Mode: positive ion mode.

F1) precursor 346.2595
minor (<15%): m/z 81.0701 [C6H9+], 83.0857, 88.0393 [C3H6NO2+], 93.0700, 95.0856, 107.0856, 109.1012, 121.1010, 123.1167, 135.1169, 137.1325, 149.0961, 223.2060, 310.2016, 310.2383, 328.2481 [C18H34NO4+ loss of H2O]
intermediate (15-50%): m/z 223.1695
dominant (>50%): m/z 106.0500 [C3H8NO3+]
Assignment: C18H36NO5+; most likely C18H35NO5 as [M+H]+. No structure assigned. Estimated probability 0.98. tR 248 s.

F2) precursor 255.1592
minor (<15%): m/z 95.0856 [C7H11+], 107.0857, 111.0805, 125.0963, 135.0805, 135.1167, 137.0963 [C9H13O+], 139.0755 [C8H11O2+], 149.1327 [C11H17+], 151.1482 [C11H19+], 153.0910, 167.1432 [C11H19O+ loss of C3H4O3], 175.1482, 191.1433, 193.1589 [C13H21O+ loss of CH2O3], 255.1593 [precursor]
intermediate (15-50%): m/z 109.1013 [C8H13+]
dominant (>50%): m/z 195.1381 [C12H19O2+ loss of C2H4O2]
Assignment: The ion is C14H23O4+. Estimated probability 0.99. tR 249 s.

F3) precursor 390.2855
minor (<15%): m/z 81.0699, 93.0702, 95.0854, 161.1322, 251.8299, 351.8192
intermediate (15-50%): m/z 88.0394 [C3H6NO2+], 354.2643 [C20H36NO4+ loss of 2 H2O], 372.2747 [C20H38NO5+ loss of H2O]
dominant (>50%): m/z 106.0500 [C3H8NO3+]
Assignment: C20H40NO6+; most likely C20H39NO6 as [M+H]+. No structure assigned. Estimated probability 0.98. tR 251 s.

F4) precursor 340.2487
minor (<15%): m/z 81.0702 [C6H9+], 88.0396 [C3H6NO2+], 95.0856 [C7H11+], 97.0650 [C6H9O+], 107.0853 [C8H11+], 109.1015 [C8H13+], 121.1012 [C9H13+], 123.1168 [C9H15+], 133.1018 [C10H13+], 135.1169 [C10H15+], 161.1330 [C12H17+], 204.2420, 235.2047 [C16H27O+], 242.2325, 267.9042, 322.2373 [C19H32NO3+ loss of H2O]
intermediate (15-50%): m/z 340.2487 [precursor]
dominant (>50%): m/z 106.0500 [C3H8NO3+]
Assignment: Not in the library, but it fragments like FA 18:2 amide of serine offset by -28.0313 = -C2H4. 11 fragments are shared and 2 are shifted. So [M+H]+ of C19H33NO4. Suggests C2H4 fewer (chain two carbons shorter). The formula is firmer than the structure. tR 253 s.

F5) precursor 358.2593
minor (<15%): m/z 79.0545 [C6H7+], 81.0702 [C6H9+], 83.0857 [C6H11+], 88.0395 [C3H6NO2+], 93.0698 [C7H9+], 95.0857 [C7H11+], 107.0857 [C8H11+], 109.1013 [C8H13+], 121.1011 [C9H13+], 133.1016, 135.1170 [C10H15+], 147.1168, 161.1327, 217.1957, 235.2056 [C16H27O+], 322.2409
intermediate (15-50%): m/z 340.2487 [C19H34NO4+ loss of H2O]
dominant (>50%): m/z 106.0500 [C3H8NO3+]
Assignment: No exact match. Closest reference: FA 13:1 amide of serine ([M+H]+ 300.2169), shifted by +58.0419 (+C3H6O). 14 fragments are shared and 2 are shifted. Likely C19H35NO5, observed as [M+H]+. The scaffold is a hypothesis. tR 253 s.

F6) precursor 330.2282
minor (<15%): m/z 156.0660 [C7H10NO3+]
intermediate (15-50%): m/z 81.0702 [C6H9+], 83.0857 [C6H11+], 90.9767, 95.0858 [C7H11+], 97.1013 [C7H13+], 102.0552 [C4H8NO2+], 109.1013 [C8H13+], 119.0853 [C9H11+], 120.0658 [C4H10NO3+], 123.1170 [C9H15+], 133.1015 [C10H13+], 137.0961 [C9H13O+], 151.1483 [C11H19+], 312.2174 [C17H30NO4+ loss of H2O]
dominant (>50%): m/z 175.1484 [C13H19+], 183.1747 [C12H23O+], 193.1588 [C13H21O+]
Assignment: C17H32NO5+; most likely C17H31NO5 as [M+H]+. No structure assigned. Estimated probability 0.76. tR 254 s.

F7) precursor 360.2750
minor (<15%): m/z 81.0704, 95.0858, 109.1013, 121.1012, 135.1167, 163.0757, 205.1951, 296.2589, 324.2531 [C19H34NO3+ loss of 2 H2O], 342.2639 [C19H36NO4+ loss of H2O]
intermediate (15-50%): m/z 102.0551 [C4H8NO2+]
dominant (>50%): m/z 120.0657 [C4H10NO3+]
Assignment: C19H38NO5+; most likely C19H37NO5 as [M+H]+. No structure assigned. Estimated probability 0.99. tR 258 s.
Ranked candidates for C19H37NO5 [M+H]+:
0.09 CC(O)C(NC(=O)CCCCCCCCCCCCCCO)C(=O)O (in silico)
0.05 CCCCCCCCCCCCC(O)CC(=O)NC(C(=O)O)C(C)O (in silico)
0.03 4-hydroxy-2-(3-hydroxypentadecanoylamino)butanoic acid, CCCCCCCCCCCCC(O)CC(=O)NC(CCO)C(=O)O (in silico)
0.83 none of these

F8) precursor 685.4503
minor (<15%): m/z 183.1131 [C9H15N2O2+], 185.1651 [C10H21N2O+], 213.1600 [C11H21N2O2+], 215.1027, 245.1863 [C12H25N2O3+], 296.1977 [C15H26N3O3+], 326.2447 [C17H32N3O3+], 342.2021 [C16H28N3O5+], 360.2143 [C16H30N3O6+], 395.2665
intermediate (15-50%): m/z 201.1235 [C9H17N2O3+], 229.1185, 328.1867 [C15H26N3O5+], 441.2711 [C21H37N4O6+], 685.4503 [precursor]
dominant (>50%): m/z 86.0966 [C5H12N+], 199.1806 [C11H23N2O+], 227.1756 [C12H23N2O2+]
Assignment: C33H61N6O9+; most likely C33H60N6O9 as [M+H]+. No structure assigned. Class: Carboxylic acids and derivatives. Estimated probability 1.00. tR 267 s.

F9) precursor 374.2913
minor (<15%): m/z 81.0702, 83.0857, 95.0856, 237.1855, 292.2646, 310.2747, 338.2329, 338.2681 [C20H36NO3+ loss of 2 H2O], 356.2799 [C20H38NO4+ loss of H2O]
intermediate (15-50%): m/z 102.0551 [C4H8NO2+]
dominant (>50%): m/z 120.0656 [C4H10NO3+]
Assignment: C20H40NO5+; most likely C20H39NO5 as [M+H]+. No structure assigned. Estimated probability 0.99. tR 274 s.

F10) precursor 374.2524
minor (<15%): m/z 81.0703, 83.0857, 95.0856 [C7H11+], 97.1013, 109.1014, 111.1169, 121.1014 [C9H13+], 135.1172 [C10H15+], 191.1797, 209.1900, 226.2176, 338.2322 [C19H32NO4+ loss of 2 H2O], 374.2537 [precursor]
intermediate (15-50%): m/z 84.0446 [C4H6NO+], 102.0551 [C4H8NO2+], 356.2436 [C19H34NO5+ loss of H2O]
dominant (>50%): m/z 130.0500 [C5H8NO3+], 148.0606 [C5H10NO4+]
Assignment: C19H36NO6+; most likely C19H35NO6 as [M+H]+. No structure assigned. Class: Carboxylic acids and derivatives. Estimated probability 1.00. tR 289 s.
Ranked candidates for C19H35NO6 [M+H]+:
0.12 3-hydroxytetradecanoyl glutamic acid, CCCCCCCCCCCC(O)CC(=O)NC(CCC(=O)O)C(=O)O (in silico)
0.88 none of these

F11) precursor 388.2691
minor (<15%): m/z 81.0702, 83.0857 [C6H11+], 95.0857, 97.1013 [C7H13+], 109.1013, 121.1014, 135.1169 [C10H15+], 149.1327, 205.1954, 223.2060, 240.2328, 352.2483, 388.2698 [precursor]
intermediate (15-50%): m/z 84.0446 [C4H6NO+], 102.0551 [C4H8NO2+], 370.2592 [C20H36NO5+ loss of H2O]
dominant (>50%): m/z 130.0500 [C5H8NO3+], 148.0605 [C5H10NO4+]
Assignment: C20H38NO6+; most likely C20H37NO6 as [M+H]+. No structure assigned. Estimated probability 0.99. tR 299 s.

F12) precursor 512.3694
minor (<15%): m/z 97.0761, 130.0500, 226.1188, 233.2264, 251.2369, 268.1293, 268.2637 [C17H34NO+], 286.2745, 370.2951 [C21H40NO4+], 398.2903 [C22H40NO5+]
intermediate (15-50%): m/z 84.0446 [C4H6NO+], 102.0550 [C4H8NO2+]
dominant (>50%): m/z 115.0867 [C5H11N2O+]
Assignment: C27H50N3O6+; most likely C27H49N3O6 as [M+H]+. No structure assigned. Class: Carboxylic acids and derivatives. Estimated probability 0.92. tR 310 s.
Ranked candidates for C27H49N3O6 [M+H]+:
0.06 CCCCCCCCCCCCCCC(O)CC(=O)NC(CCC(=O)O)C(=O)N1CCCC1C(N)=O (in silico)
0.04 CCCCCCCCCCCCCCC(O)CC(=O)NC(CCC(=O)O)C(=O)NC1CCCNC1=O (in silico)
0.90 none of these

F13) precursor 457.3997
minor (<15%): m/z 81.0703, 83.0856, 88.0758 [C4H10NO+], 107.0858, 109.1014 [C8H13+], 112.0760 [C6H10NO+], 114.0551 [C5H8NO2+], 119.0855 [C9H11+], 121.1013, 133.1011 [C10H13+], 158.0814 [C7H12NO3+], 161.1329 [C12H17+], 282.2810, 354.3377 [C22H44NO2+], 380.3161 [C23H42NO3+ loss of C3H11NO]
intermediate (15-50%): m/z 116.0708 [C5H10NO2+], 398.3274 [C23H44NO4+ loss of C3H9N]
dominant (>50%): m/z 457.4004 [precursor]
Assignment: The ion is C26H53N2O4+. Estimated probability 0.99. tR 311 s.

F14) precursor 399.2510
minor (<15%): m/z 83.9330, 84.0809, 91.9020, 94.8697, 98.9841 [H4O4P+], 118.8747, 119.0852, 120.0886, 124.9998 [C2H6O4P+], 143.0106 [C2H8O5P+], 241.7679, 243.0998 [C8H20O6P+], 399.2512 [precursor]
intermediate (15-50%): m/z 83.0857 [C6H11+], 101.0962 [C6H13O+], 299.1622 [C12H28O6P+]
dominant (>50%): m/z 199.0732 [C6H16O5P+]
Assignment: Neutral formula C18H39O7P ([M+H]+); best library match Tri(butoxyethyl)phosphate, SMILES CCCCOCCOP(=O)(OCCOCCCC)OCCOCCCC. tR 317 s.

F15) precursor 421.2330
minor (<15%): m/z 80.9481, 90.9768, 91.9026, 91.9076, 158.9648, 159.1188, 171.9247, 203.0434 [C6H13NaO4P+], 216.9236, 221.0552 [C6H15NaO5P+], 283.2939
intermediate (15-50%): m/z 146.9819 [C2H5NaO4P+], 321.1439 [C12H27NaO6P+]
dominant (>50%): m/z 421.2331 [precursor]
Assignment: C18H39NaO7P+; most likely C18H39O7P as [M+Na]+. No structure assigned. Estimated probability 0.98. tR 317 s.
Ranked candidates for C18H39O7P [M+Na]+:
0.17 Tri(butoxyethyl)phosphate, CCCCOCCOP(=O)(OCCOCCCC)OCCOCCCC
0.83 none of these

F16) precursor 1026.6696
minor (<15%): m/z 84.0446 [C4H6NO+], 185.1650 [C10H21N2O+], 229.1186, 245.1859 [C12H25N2O3+], 328.1871, 667.4605
intermediate (15-50%): m/z 102.0550 [C4H8NO2+], 199.1806 [C11H23N2O+], 201.1234 [C9H17N2O3+], 212.2010 [C13H26NO+], 227.1755 [C12H23N2O2+], 314.2329, 441.2705, 568.3960, 685.4496
dominant (>50%): m/z 86.0966 [C5H12N+], 342.2285, 455.3122
Assignment: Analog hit: Surfactin A | CC(C)CCCCCCCC1CC(=O)NC(CCC(=O)O)C(=O)NC(CC(C)C)C(=O)NC(CC(C)C)C(=O)NC(C(C)C)C(=O)NC(CC(=O)O)C(=O)NC(CC(C)C)C(=O)NC(CC(C)C)C(=O)O1 | [M+H]+ | delta +18.0106 | +H2O. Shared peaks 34, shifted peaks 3. Ion formula C51H92N7O14+. Probably water added: a hydrated form, or a less dehydrated ion of the same compound; the site is not known. The link is tentative. tR 321 s.

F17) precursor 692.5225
minor (<15%): m/z 83.0859 [C6H11+], 85.1015 [C6H13+], 97.1013 [C7H13+], 109.1011 [C8H13+], 111.1169 [C8H15+], 123.1167 [C9H15+], 137.1328 [C10H17+], 173.1514, 268.2627, 271.0359, 296.2939, 364.7527, 456.6549, 537.4892 [C34H65O4+]
intermediate (15-50%): m/z 81.0702 [C6H9+], 95.0857 [C7H11+]
dominant (>50%): m/z 551.5037 [C35H67O4+]
Assignment: Level 3: PE 32:0 | C37H74NO8P | [M+H]+. tR 329 s.

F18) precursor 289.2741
minor (<15%): m/z 99.1167 [C7H15+], 120.9756
intermediate (15-50%): m/z 89.0598, 107.0704 [C4H11O3+]
dominant (>50%): m/z 85.1014 [C6H13+]
Assignment: C17H37O3+; most likely C17H36O3 as [M+H]+. No structure assigned. Class: Organooxygen compounds. Estimated probability 0.99. tR 330 s.
Ranked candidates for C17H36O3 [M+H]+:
0.30 2-(2-tridecoxyethoxy)ethanol, CCCCCCCCCCCCCOCCOCCO
0.05 2-[2-(11-methyldodecoxy)ethoxy]ethanol, CC(C)CCCCCCCCCCOCCOCCO
0.04 CCC(C)CCCCCCCCCOCCOCCO (in silico)
0.61 none of these

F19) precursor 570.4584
minor (<15%): m/z 85.1014, 87.0441, 107.0705, 163.1315, 221.1379, 227.2007 [C14H27O2+], 283.1759 [C12H27O7+], 327.2022 [C14H31O8+], 570.4647 [precursor]
intermediate (15-50%): m/z 177.1124 [C8H17O4+], 371.2275 [C16H35O9+]
dominant (>50%): m/z 89.0598 [C4H9O2+], 133.0861 [C6H13O3+]
Assignment: C29H64NO9+; most likely C29H60O9 as [M+NH4]+. No structure assigned. Estimated probability 0.96. tR 333 s.
Ranked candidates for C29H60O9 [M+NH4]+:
0.26 CCCCCCCCCCCC(C)OCCOCCOCCOCCOCCOCCOCCOCCO
0.14 CCCCCCCCCCCCCOCCOCCOCCOCCOCCOCCOCCOCCO
0.04 CCCCCCCCCCC(CC)OCCOCCOCCOCCOCCOCCOCCOCCO (in silico)
0.03 CCCCCCC(CCCCCC)OCCOCCOCCOCCOCCOCCOCCOCCO (in silico)
0.53 none of these

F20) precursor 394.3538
minor (<15%): m/z 85.0650, 85.1014 [C6H13+], 85.1061, 99.1171, 99.9668, 107.0702 [C4H11O3+], 149.0236, 151.0966 [C6H15O4+], 177.1124, 333.1583, 377.3273 [C21H45O5+ loss of NH3]
dominant (>50%): m/z 89.0599, 133.0860, 195.1228 [C8H19O5+]
Assignment: C21H48NO5+; most likely C21H44O5 as [M+NH4]+. No structure assigned. Estimated probability 0.98. tR 334 s.
Ranked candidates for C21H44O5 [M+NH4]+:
0.13 2-[2-[2-(2-tridecoxyethoxy)ethoxy]ethoxy]ethanol, CCCCCCCCCCCCCOCCOCCOCCOCCO
0.06 2-[2-[2-(2-tridecan-7-yloxyethoxy)ethoxy]ethoxy]ethanol, CCCCCCC(CCCCCC)OCCOCCOCCOCCO
0.04 CCCCCCCCCCCC(C)OCCOCCOCCOCCO (in silico)
0.77 none of these

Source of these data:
Sample origin: Bacillus subtilis
Acquired on: Q Exactive
Preparation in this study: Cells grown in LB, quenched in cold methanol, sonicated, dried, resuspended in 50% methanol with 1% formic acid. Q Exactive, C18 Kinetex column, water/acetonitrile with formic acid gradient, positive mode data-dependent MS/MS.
Title: Bacillus-Fungus interaction IV
